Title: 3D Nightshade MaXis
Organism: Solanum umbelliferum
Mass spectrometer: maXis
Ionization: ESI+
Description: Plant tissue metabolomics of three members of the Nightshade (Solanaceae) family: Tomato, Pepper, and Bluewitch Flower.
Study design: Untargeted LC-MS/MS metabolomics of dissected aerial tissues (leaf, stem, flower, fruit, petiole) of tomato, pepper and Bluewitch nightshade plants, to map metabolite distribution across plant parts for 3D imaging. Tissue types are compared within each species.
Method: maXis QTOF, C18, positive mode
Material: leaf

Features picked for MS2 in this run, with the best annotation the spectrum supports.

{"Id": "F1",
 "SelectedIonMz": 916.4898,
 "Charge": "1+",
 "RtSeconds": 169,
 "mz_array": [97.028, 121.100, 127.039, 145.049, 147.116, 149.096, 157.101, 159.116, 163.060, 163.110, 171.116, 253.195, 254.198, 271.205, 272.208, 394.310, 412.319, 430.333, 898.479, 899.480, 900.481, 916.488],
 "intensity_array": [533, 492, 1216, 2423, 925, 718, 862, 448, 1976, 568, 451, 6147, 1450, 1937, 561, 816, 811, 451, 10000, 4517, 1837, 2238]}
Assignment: Ion C45H74NO18+, likely [M+H]+ of C45H73NO18; structure open. (p = 0.97).
Assigned peaks: 97.028: C5H5O2+; 121.100: C9H13+; 127.039: C6H7O3+; 145.049: C6H9O4+; 147.116: C11H15+; 149.096: C10H13O+; 157.101: C12H13+; 159.116: C12H15+; 163.060: C6H11O5+; 171.116: C13H15+; 253.195: C19H25+; 271.205: C19H27O+; 394.310: C27H40NO+; 412.319: C27H42NO2+; 430.333: C27H44NO3+; 898.479: C45H72NO17+ (loss of H2O); 916.488: C45H74NO18+ precursor
Possible structures for C45H73NO18 [M+H]+ (probability): CC1CNC2(OC3CC4C5CC=C6CC(OC7OC(CO)C(OC8OC(CO)C(O)C(O)C8OC8OC(CO)C(O)C(O)C8O)C(O)C7O)CCC6(C)C5CCC4(C)C3C2C)C(O)C1 (in silico) (0.11); CC1CNC2(OC3CC4C5CC=C6CC(OC7OC(CO)C(O)C(OC8OC(CO)C(O)C(O)C8O)C7OC7OC(CO)C(O)C(O)C7O)CCC6(C)C5CCC4(C)C3C2C)C(O)C1 (in silico) (0.08); other (0.81)

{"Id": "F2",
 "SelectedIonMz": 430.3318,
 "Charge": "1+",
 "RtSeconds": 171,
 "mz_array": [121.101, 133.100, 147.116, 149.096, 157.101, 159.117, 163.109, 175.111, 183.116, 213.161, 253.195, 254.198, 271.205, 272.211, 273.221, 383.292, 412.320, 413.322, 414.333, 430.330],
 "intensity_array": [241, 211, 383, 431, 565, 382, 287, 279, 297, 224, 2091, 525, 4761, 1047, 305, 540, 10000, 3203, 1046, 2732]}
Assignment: Ion C27H44NO3+, likely [M+H]+ of C27H43NO3; structure open. (p = 0.99).
Assigned peaks: 149.096: C10H13O+; 157.101: C12H13+; 253.195: C19H25+ (loss of C8H19NO3); 271.205: C19H27O+ (loss of C8H17NO2); 383.292: C26H39O2+ (loss of CH5NO); 412.320: C27H42NO2+ (loss of H2O); 430.330: C27H44NO3+ precursor
Possible structures for C27H43NO3 [M+H]+ (probability): CC1CNC2(OC3CC4C5CC=C6CC(O)CCC6(C)C5CCC4(C)C3C2C)C(O)C1 (0.08); CC1C2C(CC3C4CC=C5CC(O)CCC5(C)C4CCC32C)OC12CCC(CO)CN2 (0.03); other (0.89)

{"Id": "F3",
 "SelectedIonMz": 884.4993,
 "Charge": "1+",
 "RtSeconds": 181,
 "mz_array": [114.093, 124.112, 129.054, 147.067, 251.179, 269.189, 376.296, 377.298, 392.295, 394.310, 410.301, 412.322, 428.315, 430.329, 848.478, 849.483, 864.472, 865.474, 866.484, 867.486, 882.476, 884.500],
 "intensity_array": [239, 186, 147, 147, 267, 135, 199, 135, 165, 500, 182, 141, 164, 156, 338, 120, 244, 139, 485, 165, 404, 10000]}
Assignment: Ion C45H74NO16+, likely [M+H]+ of C45H73NO16; structure open. Class: Steroids and steroid derivatives. (p = 0.92).
Assigned peaks: 124.112: C8H14N+; 129.054: C6H9O3+; 251.179: C19H23+; 269.189: C19H25O+; 392.295: C27H38NO+; 394.310: C27H40NO+; 412.322: C27H42NO2+; 428.315: C27H42NO3+; 848.478: C45H70NO14+ (loss of 2 H2O); 866.484: C45H72NO15+ (loss of H2O); 884.500: C45H74NO16+ precursor
Possible structures for C45H73NO16 [M+H]+ (probability): CC1CCC2(NC1)OC1CC3C4CC=C5CC(OC6OC(CO)C(OC7OC(C)C(O)C(O)C7O)C(O)C6OC6OC(C)C(O)C(O)C6O)CCC5(C)C4CC(O)C3(C)C1C2C (0.12); CC1CCC2(NC1)OC1CC3C4CC=C5CC(OC6OC(CO)C(O)C(O)C6OC6OC(C)C(OC7OC(C)C(O)C(O)C7O)C(O)C6O)CCC5(C)C4CC(O)C3(C)C1C2C (0.07); CC1CCC2(NC1)OC1CC3C4CC=C5CC(OC6OC(CO)C(O)C(OC7OC(C)C(O)C(O)C7O)C6OC6OC(C)C(O)C(O)C6O)CCC5(C)C4CC(O)C3(C)C1C2C (in silico) (0.04); other (0.77)

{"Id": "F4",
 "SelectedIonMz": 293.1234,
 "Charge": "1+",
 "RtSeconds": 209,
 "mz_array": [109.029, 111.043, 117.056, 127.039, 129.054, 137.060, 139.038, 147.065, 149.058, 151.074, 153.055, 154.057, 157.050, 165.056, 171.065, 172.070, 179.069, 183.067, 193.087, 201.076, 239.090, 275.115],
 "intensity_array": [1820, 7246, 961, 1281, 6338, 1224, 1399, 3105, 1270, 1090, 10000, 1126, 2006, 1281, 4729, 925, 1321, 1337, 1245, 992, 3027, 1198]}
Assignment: Ion formula C12H21O8+; adduct and structure open. (p = 0.97).
Assigned peaks: 109.029: C6H5O2+ (loss of C6H16O6); 111.043: C6H7O2+ (loss of C6H14O6); 117.056: C5H9O3+ (loss of C7H12O5); 127.039: C6H7O3+ (loss of C6H14O5); 129.054: C6H9O3+ (loss of C6H12O5); 137.060: C8H9O2+ (loss of C4H12O6); 139.038: C7H7O3+ (loss of C5H14O5); 147.065: C6H11O4+ (loss of C6H10O4); 151.074: C9H11O2+ (loss of C3H10O6); 153.055: C8H9O3+ (loss of C4H12O5); 157.050: C7H9O4+ (loss of C5H12O4); 171.065: C8H11O4+ (loss of C4H10O4); 179.069: C10H11O3+ (loss of C2H10O5); 193.087: C11H13O3+ (loss of CH8O5); 201.076: C9H13O5+ (loss of C3H8O3); 239.090: C12H15O5+ (loss of 3 H2O); 275.115: C12H19O7+ (loss of H2O)

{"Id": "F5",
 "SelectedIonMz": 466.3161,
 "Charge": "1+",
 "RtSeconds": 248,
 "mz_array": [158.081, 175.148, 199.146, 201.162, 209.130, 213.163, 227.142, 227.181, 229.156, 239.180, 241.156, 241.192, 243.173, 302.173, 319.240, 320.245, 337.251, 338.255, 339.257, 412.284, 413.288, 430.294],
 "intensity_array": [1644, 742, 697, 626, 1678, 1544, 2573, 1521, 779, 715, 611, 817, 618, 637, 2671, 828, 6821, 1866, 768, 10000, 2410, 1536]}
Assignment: Formula C26H43NO6, ion [M+H]+. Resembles glycocholic acid (C1(O)CC2C(C(O)CC3CC(O)CCC32C)C2CCC(C(C)CCC(=O)NCC(=O)O)C12C) but not peak for peak; possibly an isomer.
Assigned peaks: 158.081: C7H12NO3+; 175.148: C13H19+; 213.163: C16H21+; 227.142: C16H19O+; 227.181: C17H23+; 239.180: C18H23+; 243.173: C17H23O+; 319.240: C24H31+ (loss of C2H13NO6); 337.251: C24H33O+ (loss of C2H11NO5); 412.284: C26H38NO3+ (loss of 3 H2O); 430.294: C26H40NO4+ (loss of 2 H2O)

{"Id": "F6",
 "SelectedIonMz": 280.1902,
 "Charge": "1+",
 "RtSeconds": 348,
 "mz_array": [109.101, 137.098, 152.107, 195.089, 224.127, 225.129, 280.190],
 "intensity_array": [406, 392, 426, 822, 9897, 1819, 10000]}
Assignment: Ion C16H26NO3+, likely [M+H]+ of C16H25NO3; structure open. (p = 0.97).
Assigned peaks: 109.101: C8H13+ (loss of C8H13NO3); 152.107: C9H14NO+ (loss of C7H12O2); 224.127: C12H18NO3+ (loss of C4H8); 280.190: C16H26NO3+ precursor

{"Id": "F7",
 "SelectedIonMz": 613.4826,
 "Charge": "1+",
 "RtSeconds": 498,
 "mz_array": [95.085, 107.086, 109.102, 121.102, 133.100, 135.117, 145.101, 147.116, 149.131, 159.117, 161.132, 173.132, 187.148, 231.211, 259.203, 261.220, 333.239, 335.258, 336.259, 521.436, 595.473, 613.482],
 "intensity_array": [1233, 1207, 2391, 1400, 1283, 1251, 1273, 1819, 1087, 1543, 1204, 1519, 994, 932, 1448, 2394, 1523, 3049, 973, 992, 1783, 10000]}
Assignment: Ion C39H65O5+, likely [M+H]+ of C39H64O5; structure open. (p = 0.95).
Assigned peaks: 95.085: C7H11+; 107.086: C8H11+; 109.102: C8H13+; 121.102: C9H13+; 133.100: C10H13+; 135.117: C10H15+; 145.101: C11H13+; 147.116: C11H15+; 149.131: C11H17+; 159.117: C12H15+; 161.132: C12H17+; 173.132: C13H17+; 187.148: C14H19+; 231.211: C17H27+; 261.220: C18H29O+; 335.258: C21H35O3+; 521.436: C36H57O2+ (loss of C3H8O3); 595.473: C39H63O4+ (loss of H2O); 613.482: C39H65O5+ precursor

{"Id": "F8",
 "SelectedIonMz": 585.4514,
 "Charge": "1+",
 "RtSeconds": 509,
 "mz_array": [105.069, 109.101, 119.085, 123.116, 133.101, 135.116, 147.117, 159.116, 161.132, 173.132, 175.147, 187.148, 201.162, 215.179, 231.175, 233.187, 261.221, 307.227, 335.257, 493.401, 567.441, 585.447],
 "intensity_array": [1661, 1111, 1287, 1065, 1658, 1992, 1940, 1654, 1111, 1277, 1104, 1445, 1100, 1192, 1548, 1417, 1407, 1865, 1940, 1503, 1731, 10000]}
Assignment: Tentative composition C37H61O5+.
Assigned peaks: 105.069: C8H9+; 109.101: C8H13+; 119.085: C9H11+; 123.116: C9H15+; 133.101: C10H13+; 135.116: C10H15+; 147.117: C11H15+; 159.116: C12H15+; 161.132: C12H17+; 173.132: C13H17+; 187.148: C14H19+; 215.179: C16H23+; 231.175: C16H23O+; 261.221: C18H29O+; 307.227: C19H31O3+; 335.257: C21H35O3+; 493.401: C34H53O2+ (loss of C3H8O3); 567.441: C37H59O4+ (loss of H2O); 585.447: C37H61O5+ precursor
